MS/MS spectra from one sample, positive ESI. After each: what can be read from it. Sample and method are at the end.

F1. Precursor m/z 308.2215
[79.055,3](C6H7+) [81.070,3](C6H9+) [91.888,5] [99.044,4](C5H7O2+) [101.060,5](C5H9O2+) [107.086,3](C8H11+) [123.081,4](C8H11O+) [127.075,3](C7H11O2+) [135.080,4](C9H11O+) [209.153,3](C13H21O2+) [262.215,3] [290.211,21](C18H28NO2+) [291.213,5] [308.221,100](C18H30NO3+ precursor)
Identity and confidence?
The ion is C18H30NO3+. Retention time: 209 s.

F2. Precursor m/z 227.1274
[55.055,21](C4H7+) [67.055,22](C5H7+) [79.055,10](C6H7+) [81.070,14](C6H9+) [83.086,11](C6H11+) [93.070,9](C7H9+) [97.101,49](C7H13+) [107.086,21](C8H11+) [109.101,23](C8H13+) [123.081,10](C8H11O+) [125.096,58](C8H13O+) [171.101,19](C9H15O3+) [189.112,17](C9H17O4+) [227.127,100](C12H19O4+ precursor)
Which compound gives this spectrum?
The ion is C12H19O4+. Retention time: 176 s.

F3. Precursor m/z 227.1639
[81.070,14](C6H9+) [83.050,45](C5H7O+) [90.977,16] [95.050,34](C6H7O+) [99.044,14](C5H7O2+) [99.081,13](C6H11O+) [105.070,12](C8H9+) [109.065,10](C7H9O+) [109.101,14](C8H13+) [121.101,10](C9H13+) [127.075,100](C7H11O2+) [147.117,22](C11H15+) [149.060,60] [151.112,11](C10H15O+)
Identity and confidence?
Likely formula C13H22O3 ([M+H]+, ion C13H23O3+). Retention time: 204 s.

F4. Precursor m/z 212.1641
[67.055,75](C5H7+) [79.055,28](C6H7+) [81.070,100](C6H9+) [93.070,84](C7H9+) [95.086,31](C7H11+) [107.086,39](C8H11+) [121.101,26](C9H13+) [133.101,36](C10H13+) [135.117,37](C10H15+) [149.059,20] [149.132,69](C11H17+) [150.063,21] [159.117,41](C12H15+) [195.138,28](C12H19O2+)
What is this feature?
The ion is C12H22NO2+. Retention time: 216 s.

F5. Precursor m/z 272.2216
[74.097,56] [83.050,19](C5H7O+) [91.889,19] [99.044,19](C5H7O2+) [99.081,12](C6H11O+) [109.101,12](C8H13+) [119.086,12](C9H11+) [127.075,100](C7H11O2+) [133.101,10](C10H13+) [151.112,17] [153.091,33] [173.133,10](C13H17+) [205.081,14] [209.154,17](C13H21O2+)
Annotation?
The ion is C15H30NO3+. Retention time: 195 s.

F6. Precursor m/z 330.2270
[74.097,33] [109.065,14](C7H9O+) [125.096,18](C8H13O+) [133.101,18](C10H13+) [147.117,12](C11H15+) [149.060,15](C9H9O2+) [151.112,16](C10H15O+) [169.122,37](C10H17O2+) [209.117,40] [233.153,14](C15H21O2+) [249.148,20](C15H21O3+) [251.164,73](C15H23O3+) [267.159,100](C15H23O4+) [268.163,15]
Which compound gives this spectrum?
The ion is C17H32NO5+. Retention time: 179 s.

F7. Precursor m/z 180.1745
[107.086,6](C8H11+) [111.969,7] [123.044,9] [123.081,2] [163.148,100](C12H19+) [164.151,13] [180.174,24](C12H22N+ precursor)
Best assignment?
The ion is C12H22N+. Retention time: 183 s.

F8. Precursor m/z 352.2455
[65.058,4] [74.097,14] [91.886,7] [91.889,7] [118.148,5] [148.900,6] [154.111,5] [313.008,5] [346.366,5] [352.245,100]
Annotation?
Unassigned. Retention time: 211 s.

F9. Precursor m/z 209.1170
[79.055,15](C6H7+) [81.070,11](C6H9+) [84.960,10] [93.070,25](C7H9+) [95.086,23](C7H11+) [105.034,54](C7H5O+) [107.086,23](C8H11+) [119.086,9](C9H11+) [121.101,9](C9H13+) [133.101,9](C10H13+) [135.117,20](C10H15+) [145.101,19](C11H13+) [149.060,100](C9H9O2+) [163.112,15](C11H15O+)
What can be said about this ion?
The ion is C12H17O3+. Retention time: 212 s.

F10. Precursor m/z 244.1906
[71.050,13](C4H7O+) [74.097,36] [93.070,10](C7H9+) [95.086,13](C7H11+) [107.086,21](C8H11+) [119.086,18](C9H11+) [125.096,39](C8H13O+) [133.101,29](C10H13+) [143.107,100](C8H15O2+) [151.111,21](C10H15O+) [163.111,8](C11H15O+) [173.132,22](C13H17+) [191.143,17](C13H19O+) [209.153,23](C13H21O2+)
Annotation?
The ion is C13H26NO3+. Retention time: 196 s.

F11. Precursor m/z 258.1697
[67.055,14](C5H7+) [86.060,79](C4H8NO+) [87.044,22](C4H7O2+) [93.070,20](C7H9+) [95.086,66](C7H11+) [104.071,52](C4H10NO2+) [109.101,36](C8H13+) [119.086,46](C9H11+) [137.096,41](C9H13O+) [155.107,100](C9H15O2+) [156.110,10] [225.148,8] [240.159,10](C13H22NO3+) [258.169,11](C13H24NO4+ precursor)
What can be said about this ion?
Likely formula C13H23NO4 ([M+H]+, ion C13H24NO4+). Retention time: 201 s.

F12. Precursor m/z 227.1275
[79.055,17](C6H7+) [81.070,15](C6H9+) [93.070,27](C7H9+) [95.086,35](C7H11+) [107.086,25](C8H11+) [119.086,14](C9H11+) [121.101,18](C9H13+) [135.117,77](C10H15+) [145.101,44](C11H13+) [163.112,100](C11H15O+) [164.115,16] [181.122,15](C11H17O2+) [209.117,16](C12H17O3+) [227.128,68](C12H19O4+ precursor)
What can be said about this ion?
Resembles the [M+H]+ spectrum of Dodecanedioic acid (O=C(O)CCCCCCCCCCC(=O)O, m/z 231.1591); the precursor differs by -H4. So [M+H]+ of C12H18O4. The scaffold is a hypothesis. Retention time: 212 s.

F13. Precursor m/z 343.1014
[74.097,33] [89.060,19](C4H9O2+) [121.065,5](C8H9O+) [131.049,8](C9H7O+) [133.065,26](C9H9O+) [135.080,12](C9H11O+) [137.060,100](C8H9O2+) [149.023,44](C8H5O3+) [151.075,8](C9H11O2+) [163.075,40](C10H11O2+) [175.075,4](C11H11O2+) [181.049,41](C9H9O4+) [182.053,5] [281.174,5]
Annotation?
The ion is C15H19O9+. Retention time: 172 s.
Chance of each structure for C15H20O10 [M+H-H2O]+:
- 0.30 COc1cc(C(=O)OCC2OC(O)C(O)C(O)C2O)cc(OC)c1O
- 0.06 Benzoic acid + 1O, 2MeO, O-Hex, COc1cc(C(=O)OC2OC(CO)C(O)C(O)C2O)cc(OC)c1O
- 0.64 other

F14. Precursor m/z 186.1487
[67.055,49](C5H7+) [71.050,24](C4H7O+) [72.081,8] [81.070,100](C6H9+) [82.074,9] [84.960,9] [85.065,32](C5H9O+) [91.055,13](C7H7+) [107.086,9](C8H11+) [109.101,15](C8H13+) [123.117,25](C9H15+) [133.101,36](C10H13+) [151.112,15](C10H15O+) [169.122,9](C10H17O2+)
What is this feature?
The ion is C10H20NO2+. Retention time: 180 s.

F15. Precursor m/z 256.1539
[59.050,5](C3H7O+) [105.034,61](C7H5O+) [106.037,5] [163.075,100](C10H11O2+) [164.079,13]
Identity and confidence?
Likely formula C13H18O4 ([M+NH4]+, ion C13H22NO4+). Retention time: 228 s.
Chance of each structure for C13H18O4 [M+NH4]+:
- 0.13 1-(1-hydroxypropan-2-yloxy)propan-2-yl benzoate, CC(CO)OCC(C)OC(=O)c1ccccc1
- 0.10 1-(2-hydroxypropoxy)propan-2-yl benzoate, CC(O)COCC(C)OC(=O)c1ccccc1
- 0.08 2-(2-hydroxypropoxy)propyl benzoate, CC(O)COC(C)COC(=O)c1ccccc1
- 0.05 2-(1-hydroxypropan-2-yloxy)propyl benzoate, CC(CO)OC(C)COC(=O)c1ccccc1
- 0.64 other

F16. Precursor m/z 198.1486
[67.055,34](C5H7+) [69.070,25](C5H9+) [79.055,30](C6H7+) [93.070,41](C7H9+) [97.065,24](C6H9O+) [106.992,18] [107.086,48](C8H11+) [121.101,19](C9H13+) [128.951,30] [135.117,100](C10H15+) [145.101,22](C11H13+) [152.143,26](C10H18N+) [158.003,18] [181.122,17](C11H17O2+)
What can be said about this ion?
Best ion formula, uncertain: C11H20NO2+. Retention time: 194 s.

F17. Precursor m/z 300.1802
[67.055,5](C5H7+) [74.097,100](C4H12N+) [89.060,5](C4H9O2+) [93.070,6](C7H9+) [95.086,10](C7H11+) [97.065,7](C6H9O+) [107.086,6](C8H11+) [135.117,11](C10H15+) [145.101,5](C11H13+) [149.059,12](C9H9O2+) [163.111,10](C11H15O+) [183.102,17](C10H15O3+) [224.211,5] [227.128,10](C12H19O4+)
Annotation?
The ion is C15H26NO5+. Retention time: 200 s.

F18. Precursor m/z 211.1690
[67.055,12](C5H7+) [81.070,15](C6H9+) [95.086,34](C7H11+) [107.086,26](C8H11+) [109.101,100](C8H13+) [119.086,32] [121.101,14](C9H13+) [123.080,11](C8H11O+) [123.117,12](C9H15+) [133.101,26](C10H13+) [135.117,94](C10H15+) [137.096,17](C9H13O+) [175.148,25](C13H19+) [193.158,12](C13H21O+)
Identity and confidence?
The ion is C13H23O2+. Retention time: 179 s.

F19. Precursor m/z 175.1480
[81.070,14](C6H9+) [95.086,17](C7H11+) [105.070,29](C8H9+) [106.992,22] [107.086,10](C8H11+) [119.086,88](C9H11+) [125.002,14] [128.951,12] [133.101,88](C10H13+) [134.104,14] [147.117,13](C11H15+) [148.018,10] [158.002,7] [175.148,100](C13H19+ precursor)
Which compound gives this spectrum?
The ion is C13H19+. Retention time: 221 s.

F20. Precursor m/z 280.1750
[55.055,12](C4H7+) [67.055,12](C5H7+) [83.086,17](C6H11+) [97.101,30](C7H13+) [107.086,12](C8H11+) [109.065,10](C7H9O+) [113.060,23](C6H9O2+) [125.096,85](C8H13O+) [126.099,10] [171.101,37](C9H15O3+) [189.112,38](C9H17O4+) [227.128,100](C12H19O4+) [228.131,18] [245.138,68]
Identity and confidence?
Likely formula C12H22O6 ([M+NH4]+, ion C12H26NO6+). Retention time: 177 s.

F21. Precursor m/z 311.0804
[92.050,32](C6H6N+) [108.045,53](C6H6NO+) [109.048,4] [127.050,3](C5H7N2O2+) [154.061,5](C6H8N3O2+) [155.069,5] [156.011,69](C6H6NO2S+) [156.077,97](C6H10N3O2+) [157.015,5] [157.080,7] [218.023,12](C6H8N3O4S+) [230.080,4] [245.103,20](C12H13N4O2+) [311.080,100](C12H15N4O4S+ precursor)
Identity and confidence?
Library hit: Sulfadimethoxine; C12H14N4O4S; [M+H]+; COc1cc(NS(=O)(=O)c2ccc(N)cc2)nc(OC)n1. The isomer Sulfadoxine (COc1ncnc(NS(=O)(=O)c2ccc(N)cc2)c1OC) fits about as well. Retention time: 203 s.

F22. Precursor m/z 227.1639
[55.055,4](C4H7+) [57.071,5](C4H9+) [83.086,3] [90.977,11] [105.034,4] [109.101,9](C8H13+) [121.101,4] [123.081,7](C8H11O+) [149.060,13] [151.112,4](C10H15O+) [153.091,7](C9H13O2+) [163.940,3] [209.153,100](C13H21O2+) [210.157,17]
What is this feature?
The ion is C13H23O3+. Retention time: 225 s.

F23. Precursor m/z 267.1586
[95.086,13](C7H11+) [99.044,15](C5H7O2+) [101.060,13](C5H9O2+) [107.086,12](C8H11+) [121.101,15](C9H13+) [123.080,13](C8H11O+) [125.060,14](C7H9O2+) [125.096,14](C8H13O+) [149.096,26](C10H13O+) [167.106,24](C10H15O2+) [191.106,17](C12H15O2+) [209.117,100](C12H17O3+) [249.148,25] [267.158,29](C15H23O4+ precursor)
Which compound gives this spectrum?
The ion is C15H23O4+. Retention time: 178 s.

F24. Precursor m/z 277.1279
[91.888,5] [93.070,4](C7H9+) [95.086,3] [105.018,6](C3H5O4+) [107.086,4](C8H11+) [109.102,5](C8H13+) [115.039,6](C5H7O3+) [121.101,5](C9H13+) [129.018,13](C5H5O4+) [133.049,12](C5H9O4+) [135.117,3] [139.003,5] [157.049,100](C7H9O4+) [158.053,7]
What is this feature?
Triethyl citrate, CCOC(=O)CC(O)(CC(=O)OCC)C(=O)OCC; C12H20O7, [M+H]+. No standard was run. Retention time: 219 s.
Chance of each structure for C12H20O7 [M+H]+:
- 0.91 Triethyl citrate, CCOC(=O)CC(O)(CC(=O)OCC)C(=O)OCC
- 0.09 other

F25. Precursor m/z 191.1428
[69.034,4](C4H5O+) [105.070,4] [107.086,10](C8H11+) [109.101,5](C8H13+) [110.009,8] [121.101,8](C9H13+) [128.019,11] [133.101,100](C10H13+) [134.104,13] [137.096,18](C9H13O+) [147.117,6](C11H15+) [149.132,8](C11H17+) [173.132,6](C13H17+) [191.143,6](C13H19O+ precursor)
What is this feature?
The ion is C13H19O+. Retention time: 173 s.

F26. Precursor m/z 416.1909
[74.097,12] [89.060,15](C4H9O2+) [91.889,4] [99.044,8](C5H7O2+) [105.034,8](C7H5O+) [129.054,4] [145.049,4] [149.060,100](C9H9O2+) [150.063,12] [154.122,5](C9H16NO+) [171.149,4] [233.102,4](C10H17O6+) [281.733,4] [411.993,4]
Best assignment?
Likely formula C19H26O9 ([M+NH4]+, ion C19H30NO9+). Class: Benzene and substituted derivatives. Retention time: 226 s.
Chance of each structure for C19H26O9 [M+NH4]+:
- 0.21 O=C(CCC(=O)OCCOCCOC(=O)c1ccccc1)OCCOCCO (in silico)
- 0.79 other

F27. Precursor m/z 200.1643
[67.055,37](C5H7+) [69.070,16](C5H9+) [71.050,23](C4H7O+) [81.070,100](C6H9+) [85.065,51](C5H9O+) [95.086,73](C7H11+) [105.070,14](C8H9+) [119.086,15](C9H11+) [121.101,13](C9H13+) [123.117,14](C9H15+) [128.143,16] [131.974,20] [147.117,53](C11H15+) [165.127,28](C11H17O+)
What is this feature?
The ion is C11H22NO2+. Retention time: 210 s.

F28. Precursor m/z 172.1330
[67.055,62](C5H7+) [81.070,9](C6H9+) [93.070,9](C7H9+) [95.086,23](C7H11+) [100.112,69] [109.101,100](C8H13+) [110.105,9] [119.086,14](C9H11+) [128.143,10] [130.966,8] [137.096,14](C9H13O+) [142.146,17] [148.977,7] [155.106,25](C9H15O2+)
Identity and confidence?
The ion is C9H18NO2+. Retention time: 186 s.

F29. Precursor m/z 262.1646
[69.071,5](C5H9+) [81.070,6](C6H9+) [93.070,11](C7H9+) [111.117,5](C8H15+) [121.101,23](C9H13+) [127.096,5] [135.117,7](C10H15+) [139.112,17](C9H15O+) [145.101,9](C11H13+) [163.112,14](C11H15O+) [227.127,27](C12H19O4+) [228.002,6] [245.138,100](C12H21O5+) [246.141,15]
Which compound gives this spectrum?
Likely formula C12H20O5 ([M+NH4]+, ion C12H24NO5+). Retention time: 188 s.

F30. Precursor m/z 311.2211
[71.050,28](C4H7O+) [81.070,25](C6H9+) [93.070,28](C7H9+) [105.070,51](C8H9+) [107.086,72](C8H11+) [109.101,55](C8H13+) [123.081,28](C8H11O+) [125.096,100](C8H13O+) [127.112,68](C8H15O+) [133.101,45](C10H13+) [147.117,26](C11H15+) [155.106,35](C9H15O2+) [175.148,44](C13H19+) [193.159,53](C13H21O+)
Best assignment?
The ion is C18H31O4+. Retention time: 210 s.

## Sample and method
Sample origin: Homo sapiens
Acquired on: Q Exactive
Study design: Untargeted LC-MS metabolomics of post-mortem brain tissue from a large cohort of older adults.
Material: brain tissue
Title: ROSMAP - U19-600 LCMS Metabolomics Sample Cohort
